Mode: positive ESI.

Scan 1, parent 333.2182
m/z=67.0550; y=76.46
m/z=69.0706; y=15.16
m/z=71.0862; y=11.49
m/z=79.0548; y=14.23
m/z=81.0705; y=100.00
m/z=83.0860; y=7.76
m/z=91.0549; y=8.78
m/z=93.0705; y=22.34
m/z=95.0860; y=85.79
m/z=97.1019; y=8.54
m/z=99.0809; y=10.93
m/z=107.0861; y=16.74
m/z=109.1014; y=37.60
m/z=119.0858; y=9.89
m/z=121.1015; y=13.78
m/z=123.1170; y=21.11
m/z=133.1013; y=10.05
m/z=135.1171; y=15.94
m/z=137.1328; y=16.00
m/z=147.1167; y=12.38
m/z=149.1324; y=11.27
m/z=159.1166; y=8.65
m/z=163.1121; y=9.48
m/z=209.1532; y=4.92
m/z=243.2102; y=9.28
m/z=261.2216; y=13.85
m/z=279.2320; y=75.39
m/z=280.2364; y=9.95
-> Formula C17H33O4P ([M+H]+), rings plus double bonds: 2. No structure assigned. RT 11.9 min.
Fragment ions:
  163.1121 = C11H15O+
  159.1166 = C12H15+
  149.1324 = C11H17+
  147.1167 = C11H15+
  137.1328 = C10H17+
  135.1171 = C10H15+
  133.1013 = C10H13+
  123.1170 = C9H15+
  121.1015 = C9H13+
  119.0858 = C9H11+
  109.1014 = C8H13+
  107.0861 = C8H11+
  99.0809 = C6H11O+
  97.1019 = C7H13+
  95.0860 = C7H11+
  93.0705 = C7H9+
  91.0549 = C7H7+
  83.0860 = C6H11+
  81.0705 = C6H9+
  79.0548 = C6H7+
  71.0862 = C5H11+
  69.0706 = C5H9+
  67.0550 = C5H7+

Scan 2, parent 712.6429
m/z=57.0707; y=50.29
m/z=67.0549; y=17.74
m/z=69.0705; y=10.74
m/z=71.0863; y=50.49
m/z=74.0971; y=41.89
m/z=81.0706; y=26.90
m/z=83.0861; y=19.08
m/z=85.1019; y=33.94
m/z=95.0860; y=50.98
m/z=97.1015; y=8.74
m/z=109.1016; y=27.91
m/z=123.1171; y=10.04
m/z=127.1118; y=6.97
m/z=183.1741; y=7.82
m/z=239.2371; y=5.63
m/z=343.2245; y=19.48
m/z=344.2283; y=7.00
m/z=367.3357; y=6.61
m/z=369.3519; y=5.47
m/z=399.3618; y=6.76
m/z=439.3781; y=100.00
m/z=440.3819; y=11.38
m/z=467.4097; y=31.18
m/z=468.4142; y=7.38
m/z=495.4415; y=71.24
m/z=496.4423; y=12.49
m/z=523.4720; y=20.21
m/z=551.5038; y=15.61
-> Composition C43H86NO6+; not identified further. Likely class: Glycerolipids. (p = 1.00). RT 12.1 min.
Fragment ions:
  551.5038 = C35H67O4+
  523.4720 = C33H63O4+
  495.4415 = C31H59O4+
  467.4097 = C29H55O4+
  439.3781 = C27H51O4+
  369.3519 = C27H45+
  367.3357 = C27H43+
  239.2371 = C16H31O+
  183.1741 = C12H23O+
  127.1118 = C8H15O+
  123.1171 = C9H15+
  109.1016 = C8H13+
  97.1015 = C7H13+
  95.0860 = C7H11+
  85.1019 = C6H13+
  83.0861 = C6H11+
  81.0706 = C6H9+
  71.0863 = C5H11+
  69.0705 = C5H9+
  67.0549 = C5H7+
  57.0707 = C4H9+

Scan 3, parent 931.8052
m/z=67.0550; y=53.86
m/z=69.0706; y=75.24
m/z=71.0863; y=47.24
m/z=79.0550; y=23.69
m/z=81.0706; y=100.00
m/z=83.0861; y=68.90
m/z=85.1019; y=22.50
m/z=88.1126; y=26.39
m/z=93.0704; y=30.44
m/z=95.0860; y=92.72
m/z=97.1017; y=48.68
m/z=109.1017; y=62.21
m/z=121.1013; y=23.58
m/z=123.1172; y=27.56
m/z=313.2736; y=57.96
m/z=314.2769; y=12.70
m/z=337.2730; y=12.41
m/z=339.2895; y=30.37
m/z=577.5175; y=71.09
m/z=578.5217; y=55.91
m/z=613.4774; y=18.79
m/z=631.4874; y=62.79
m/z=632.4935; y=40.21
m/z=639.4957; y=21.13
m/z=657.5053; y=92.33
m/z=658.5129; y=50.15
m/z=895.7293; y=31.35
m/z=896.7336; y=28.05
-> Composition C57H107N2O7+; not identified further. This ion alone may not settle the call. (p = 0.94). RT 12.2 min.
Fragment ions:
  639.4957 = C36H67N2O7+
  632.4935 = C38H66NO6+
  613.4774 = C34H65N2O7+
  339.2895 = C21H39O3+
  313.2736 = C19H37O3+
  123.1172 = C9H15+
  121.1013 = C9H13+
  109.1017 = C8H13+
  97.1017 = C7H13+
  95.0860 = C7H11+
  93.0704 = C7H9+
  88.1126 = C5H14N+
  85.1019 = C6H13+
  83.0861 = C6H11+
  81.0706 = C6H9+
  79.0550 = C6H7+
  71.0863 = C5H11+
  69.0706 = C5H9+
  67.0550 = C5H7+

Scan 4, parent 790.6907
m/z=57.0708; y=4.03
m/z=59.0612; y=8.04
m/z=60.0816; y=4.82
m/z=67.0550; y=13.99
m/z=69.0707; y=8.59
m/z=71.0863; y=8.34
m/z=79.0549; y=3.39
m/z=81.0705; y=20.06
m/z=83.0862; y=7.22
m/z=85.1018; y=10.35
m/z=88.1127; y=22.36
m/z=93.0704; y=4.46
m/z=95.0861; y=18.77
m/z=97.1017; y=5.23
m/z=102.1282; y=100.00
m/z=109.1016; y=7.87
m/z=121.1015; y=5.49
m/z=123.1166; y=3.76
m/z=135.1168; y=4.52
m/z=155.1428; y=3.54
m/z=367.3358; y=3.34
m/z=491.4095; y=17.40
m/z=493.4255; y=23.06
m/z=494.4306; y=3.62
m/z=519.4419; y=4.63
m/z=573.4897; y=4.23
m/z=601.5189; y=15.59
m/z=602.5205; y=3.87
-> Composition C49H92NO6+; not identified further. Likely class: Glycerolipids. (p = 0.95). RT 12.2 min.
Fragment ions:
  601.5189 = C39H69O4+
  573.4897 = C37H65O4+
  519.4419 = C33H59O4+
  493.4255 = C31H57O4+
  491.4095 = C31H55O4+
  135.1168 = C10H15+
  121.1015 = C9H13+
  109.1016 = C8H13+
  97.1017 = C7H13+
  95.0861 = C7H11+
  93.0704 = C7H9+
  85.1018 = C6H13+
  83.0862 = C6H11+
  81.0705 = C6H9+
  71.0863 = C5H11+
  69.0707 = C5H9+
  67.0550 = C5H7+
  57.0708 = C4H9+

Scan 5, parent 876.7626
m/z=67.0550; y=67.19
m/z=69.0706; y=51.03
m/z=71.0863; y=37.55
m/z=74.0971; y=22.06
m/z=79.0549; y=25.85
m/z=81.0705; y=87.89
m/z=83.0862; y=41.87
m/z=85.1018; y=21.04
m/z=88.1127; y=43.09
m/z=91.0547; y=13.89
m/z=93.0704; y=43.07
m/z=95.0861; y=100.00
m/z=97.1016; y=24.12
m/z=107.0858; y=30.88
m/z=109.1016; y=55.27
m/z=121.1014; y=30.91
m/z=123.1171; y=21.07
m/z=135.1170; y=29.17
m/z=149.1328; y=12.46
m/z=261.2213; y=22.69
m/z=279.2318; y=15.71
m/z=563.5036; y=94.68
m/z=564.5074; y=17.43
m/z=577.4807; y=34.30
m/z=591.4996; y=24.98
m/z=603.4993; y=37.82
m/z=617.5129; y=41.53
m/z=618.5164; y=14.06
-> Composition C54H102NO7+; not identified further. Likely class: Glycerolipids. (p = 0.97). RT 12.1 min.
Fragment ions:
  617.5129 = C39H69O5+
  603.4993 = C38H67O5+
  591.4996 = C37H67O5+
  577.4807 = C36H65O5+
  563.5036 = C36H67O4+
  279.2318 = C18H31O2+
  261.2213 = C18H29O+
  149.1328 = C11H17+
  135.1170 = C10H15+
  123.1171 = C9H15+
  121.1014 = C9H13+
  109.1016 = C8H13+
  107.0858 = C8H11+
  97.1016 = C7H13+
  95.0861 = C7H11+
  93.0704 = C7H9+
  91.0547 = C7H7+
  85.1018 = C6H13+
  83.0862 = C6H11+
  81.0705 = C6H9+
  79.0549 = C6H7+
  71.0863 = C5H11+
  69.0706 = C5H9+
  67.0550 = C5H7+

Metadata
Species: Homo sapiens
Extract: chloroform/methanol (2:1)
Material: plasma
Project: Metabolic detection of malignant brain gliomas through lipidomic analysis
